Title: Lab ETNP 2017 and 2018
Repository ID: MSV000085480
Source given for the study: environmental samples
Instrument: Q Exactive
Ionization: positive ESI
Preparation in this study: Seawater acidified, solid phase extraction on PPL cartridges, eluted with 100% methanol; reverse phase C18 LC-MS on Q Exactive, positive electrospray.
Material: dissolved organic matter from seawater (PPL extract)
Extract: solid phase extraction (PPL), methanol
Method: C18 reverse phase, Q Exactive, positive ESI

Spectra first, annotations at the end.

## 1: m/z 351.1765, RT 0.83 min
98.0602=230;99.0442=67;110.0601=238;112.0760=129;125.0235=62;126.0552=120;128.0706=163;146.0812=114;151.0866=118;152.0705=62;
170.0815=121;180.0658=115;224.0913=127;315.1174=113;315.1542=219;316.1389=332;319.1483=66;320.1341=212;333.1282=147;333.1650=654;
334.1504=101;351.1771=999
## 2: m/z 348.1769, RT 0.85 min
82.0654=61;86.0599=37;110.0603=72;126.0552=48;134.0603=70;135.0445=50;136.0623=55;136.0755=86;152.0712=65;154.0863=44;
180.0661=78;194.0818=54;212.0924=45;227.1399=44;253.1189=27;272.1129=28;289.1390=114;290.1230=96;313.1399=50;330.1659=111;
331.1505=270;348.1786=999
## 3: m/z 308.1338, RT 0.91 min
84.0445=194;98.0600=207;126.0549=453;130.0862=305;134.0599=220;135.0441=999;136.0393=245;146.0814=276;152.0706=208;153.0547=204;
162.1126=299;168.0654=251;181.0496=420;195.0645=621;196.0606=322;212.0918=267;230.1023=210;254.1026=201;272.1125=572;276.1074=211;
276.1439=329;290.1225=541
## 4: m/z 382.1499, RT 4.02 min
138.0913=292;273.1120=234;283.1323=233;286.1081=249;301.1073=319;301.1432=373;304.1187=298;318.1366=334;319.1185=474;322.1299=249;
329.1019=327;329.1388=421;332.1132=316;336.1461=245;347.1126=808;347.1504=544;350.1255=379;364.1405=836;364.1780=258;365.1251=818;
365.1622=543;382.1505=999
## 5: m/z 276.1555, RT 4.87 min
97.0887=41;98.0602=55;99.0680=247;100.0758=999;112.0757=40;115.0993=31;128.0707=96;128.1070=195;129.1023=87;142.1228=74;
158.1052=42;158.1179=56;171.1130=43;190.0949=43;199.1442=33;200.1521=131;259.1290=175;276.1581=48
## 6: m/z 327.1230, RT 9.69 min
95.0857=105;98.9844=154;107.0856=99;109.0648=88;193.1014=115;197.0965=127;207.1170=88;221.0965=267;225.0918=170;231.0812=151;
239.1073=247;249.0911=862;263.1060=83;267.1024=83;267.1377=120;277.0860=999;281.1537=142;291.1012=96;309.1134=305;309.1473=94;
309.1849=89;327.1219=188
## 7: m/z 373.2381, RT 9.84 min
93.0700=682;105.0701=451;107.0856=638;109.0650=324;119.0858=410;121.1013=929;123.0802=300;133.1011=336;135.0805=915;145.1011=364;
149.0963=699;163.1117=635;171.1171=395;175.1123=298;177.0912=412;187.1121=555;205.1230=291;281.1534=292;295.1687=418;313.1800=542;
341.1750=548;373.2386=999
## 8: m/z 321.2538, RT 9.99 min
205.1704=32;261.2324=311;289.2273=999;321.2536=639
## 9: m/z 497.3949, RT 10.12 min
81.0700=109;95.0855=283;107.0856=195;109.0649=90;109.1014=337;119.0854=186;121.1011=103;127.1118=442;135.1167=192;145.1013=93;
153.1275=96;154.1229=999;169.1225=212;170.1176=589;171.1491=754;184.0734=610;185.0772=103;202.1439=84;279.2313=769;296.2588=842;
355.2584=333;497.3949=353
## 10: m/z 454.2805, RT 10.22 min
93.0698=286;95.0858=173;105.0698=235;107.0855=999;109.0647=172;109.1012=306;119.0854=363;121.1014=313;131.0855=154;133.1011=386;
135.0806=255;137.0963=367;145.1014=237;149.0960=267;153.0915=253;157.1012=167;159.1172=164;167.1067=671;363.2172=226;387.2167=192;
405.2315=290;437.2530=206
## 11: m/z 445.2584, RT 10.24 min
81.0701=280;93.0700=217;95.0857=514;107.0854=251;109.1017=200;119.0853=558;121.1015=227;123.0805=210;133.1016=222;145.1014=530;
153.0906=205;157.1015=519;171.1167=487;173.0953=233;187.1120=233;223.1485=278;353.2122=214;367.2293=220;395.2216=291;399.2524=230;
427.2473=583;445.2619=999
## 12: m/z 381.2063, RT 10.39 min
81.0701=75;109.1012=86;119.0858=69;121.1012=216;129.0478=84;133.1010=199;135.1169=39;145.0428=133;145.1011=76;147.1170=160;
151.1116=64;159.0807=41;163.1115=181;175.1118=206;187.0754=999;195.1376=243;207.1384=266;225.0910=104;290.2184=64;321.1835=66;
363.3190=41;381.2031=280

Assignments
1 (351.1765): Best ion formula, uncertain: C14H27N2O8+.
Fragment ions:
- 98.0602 C5H8NO+
- 99.0442 C5H7O2+
- 110.0601 C6H8NO+
- 112.0760 C6H10NO+
- 125.0235 C6H5O3+
- 126.0552 C6H8NO2+
- 128.0706 C6H10NO2+
- 146.0812 C6H12NO3+
- 151.0866 C8H11N2O+
- 152.0705 C8H10NO2+
- 170.0815 C8H12NO3+
- 180.0658 C9H10NO3+
- 224.0913 C11H14NO4+
- 315.1542 C14H23N2O6+
- 316.1389 C14H22NO7+
- 320.1341 C13H22NO8+
- 333.1650 C14H25N2O7+
- 334.1504 C14H24NO8+
- 351.1771 C14H27N2O8+ precursor
2 (348.1769): The ion is C14H26N3O7+. Another ion of the same compound would help confirm this.
Fragment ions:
- 82.0654 C5H8N+
- 86.0599 C4H8NO+
- 110.0603 C6H8NO+
- 126.0552 C6H8NO2+
- 134.0603 C8H8NO+
- 135.0445 C8H7O2+
- 136.0623 C7H8N2O+•
- 136.0755 C8H10NO+
- 152.0712 C8H10NO2+
- 154.0863 C8H12NO2+
- 180.0661 C9H10NO3+
- 212.0924 C10H14NO4+
- 227.1399 C11H19N2O3+
- 253.1189 C12H17N2O4+
- 272.1129 C12H18NO6+
- 289.1390 C12H21N2O6+
- 290.1230 C12H20NO7+
- 313.1399 C14H21N2O6+
- 330.1659 C14H24N3O6+
- 331.1505 C14H23N2O7+
- 348.1786 C14H26N3O7+ precursor
3 (308.1338): The ion is C12H22NO8+. Class: Organooxygen compounds.
Fragment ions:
- 84.0445 C4H6NO+
- 98.0600 C5H8NO+
- 126.0549 C6H8NO2+
- 130.0862 C6H12NO2+
- 134.0599 C8H8NO+
- 135.0441 C8H7O2+
- 136.0393 C7H6NO2+
- 146.0814 C6H12NO3+
- 152.0706 C8H10NO2+
- 153.0547 C8H9O3+
- 162.1126 C7H16NO3+
- 168.0654 C8H10NO3+
- 181.0496 C9H9O4+
- 195.0645 C10H11O4+
- 196.0606 C9H10NO4+
- 212.0918 C10H14NO4+
- 230.1023 C10H16NO5+
- 254.1026 C12H16NO5+
- 272.1125 C12H18NO6+
- 276.1074 C11H18NO7+
- 290.1225 C12H20NO7+
4 (382.1499): The ion is C18H24NO8+.
Fragment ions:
- 273.1120 C16H17O4+
- 286.1081 C16H16NO4+
- 301.1073 C17H17O5+
- 304.1187 C16H18NO5+
- 319.1185 C17H19O6+
- 322.1299 C16H20NO6+
- 329.1019 C18H17O6+
- 332.1132 C17H18NO6+
- 347.1126 C18H19O7+
- 364.1405 C18H22NO7+
- 382.1505 C18H24NO8+ precursor
5 (276.1555): C11H22N3O5+; most likely C11H21N3O5 as [M+H]+. No structure assigned.
Fragment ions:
- 98.0602 C5H8NO+
- 100.0758 C5H10NO+
- 128.0707 C6H10NO2+
- 128.1070 C7H14NO+
- 129.1023 C6H13N2O+
- 142.1228 C8H16NO+
- 158.1179 C8H16NO2+
- 171.1130 C8H15N2O2+
- 259.1290 C11H19N2O5+
- 276.1581 C11H22N3O5+ precursor
6 (327.1230): The ion is C19H19O5+.
Fragment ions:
- 95.0857 C7H11+
- 107.0856 C8H11+
- 109.0648 C7H9O+
- 193.1014 C15H13+
- 197.0965 C14H13O+
- 207.1170 C16H15+
- 221.0965 C16H13O+
- 225.0918 C15H13O2+
- 231.0812 C17H11O+
- 239.1073 C16H15O2+
- 249.0911 C17H13O2+
- 263.1060 C18H15O2+
- 267.1024 C17H15O3+
- 277.0860 C18H13O3+
- 291.1012 C19H15O3+
- 309.1134 C19H17O4+
- 327.1219 C19H19O5+ precursor
7 (373.2381): Best ion formula, uncertain: C23H33O4+.
Fragment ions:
- 93.0700 C7H9+
- 105.0701 C8H9+
- 107.0856 C8H11+
- 109.0650 C7H9O+
- 119.0858 C9H11+
- 121.1013 C9H13+
- 123.0802 C8H11O+
- 133.1011 C10H13+
- 135.0805 C9H11O+
- 145.1011 C11H13+
- 149.0963 C10H13O+
- 163.1117 C11H15O+
- 171.1171 C13H15+
- 175.1123 C12H15O+
- 177.0912 C11H13O2+
- 187.1121 C13H15O+
- 205.1230 C13H17O2+
- 295.1687 C20H23O2+
- 313.1800 C20H25O3+
- 373.2386 C23H33O4+ precursor
8 (321.2538): C19H33N2O2+; most likely C19H32N2O2 as [M+H]+. No structure assigned.
Fragment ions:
- 261.2324 C17H29N2+
- 289.2273 C18H29N2O+
- 321.2536 C19H33N2O2+ precursor
9 (497.3949): Level 4: C28H49NO5 | [M+NH4]+.
Fragment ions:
- 81.0700 C6H9+
- 95.0855 C7H11+
- 107.0856 C8H11+
- 109.0649 C7H9O+
- 109.1014 C8H13+
- 119.0854 C9H11+
- 121.1011 C9H13+
- 127.1118 C8H15O+
- 135.1167 C10H15+
- 145.1013 C11H13+
- 153.1275 C10H17O+
- 154.1229 C9H16NO+
- 169.1225 C10H17O2+
- 170.1176 C9H16NO2+
- 171.1491 C9H19N2O+
- 184.0734 C9H12O4+•
- 202.1439 C10H20NO3+
- 279.2313 C18H31O2+
- 296.2588 C18H34NO2+
- 355.2584 C19H35N2O4+
- 497.3949 C28H53N2O5+ precursor
10 (454.2805): C24H40NO7+; most likely C24H36O7 as [M+NH4]+. No structure assigned.
Fragment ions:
- 93.0698 C7H9+
- 95.0858 C7H11+
- 105.0698 C8H9+
- 107.0855 C8H11+
- 109.0647 C7H9O+
- 109.1012 C8H13+
- 119.0854 C9H11+
- 121.1014 C9H13+
- 131.0855 C10H11+
- 133.1011 C10H13+
- 135.0806 C9H11O+
- 137.0963 C9H13O+
- 145.1014 C11H13+
- 149.0960 C10H13O+
- 153.0915 C9H13O2+
- 157.1012 C12H13+
- 159.1172 C12H15+
- 167.1067 C10H15O2+
- 363.2172 C21H31O5+
- 387.2167 C23H31O5+
- 437.2530 C24H37O7+
11 (445.2584): The ion is C26H37O6+.
Fragment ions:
- 81.0701 C6H9+
- 93.0700 C7H9+
- 95.0857 C7H11+
- 107.0854 C8H11+
- 109.1017 C8H13+
- 119.0853 C9H11+
- 121.1015 C9H13+
- 123.0805 C8H11O+
- 133.1016 C10H13+
- 145.1014 C11H13+
- 153.0906 C9H13O2+
- 157.1015 C12H13+
- 171.1167 C13H15+
- 173.0953 C12H13O+
- 187.1120 C13H15O+
- 223.1485 C17H19+
- 353.2122 C23H29O3+
- 395.2216 C25H31O4+
- 399.2524 C25H35O4+
- 427.2473 C26H35O5+
- 445.2619 C26H37O6+ precursor
12 (381.2063): The ion is C24H29O4+.
Fragment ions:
- 81.0701 C6H9+
- 109.1012 C8H13+
- 119.0858 C9H11+
- 121.1012 C9H13+
- 133.1010 C10H13+
- 145.1011 C11H13+
- 147.1170 C11H15+
- 151.1116 C10H15O+
- 159.0807 C11H11O+
- 163.1115 C11H15O+
- 175.1118 C12H15O+
- 187.0754 C12H11O2+
- 195.1376 C12H19O2+
- 207.1384 C13H19O2+
- 225.0910 C15H13O2+
- 381.2031 C24H29O4+ precursor
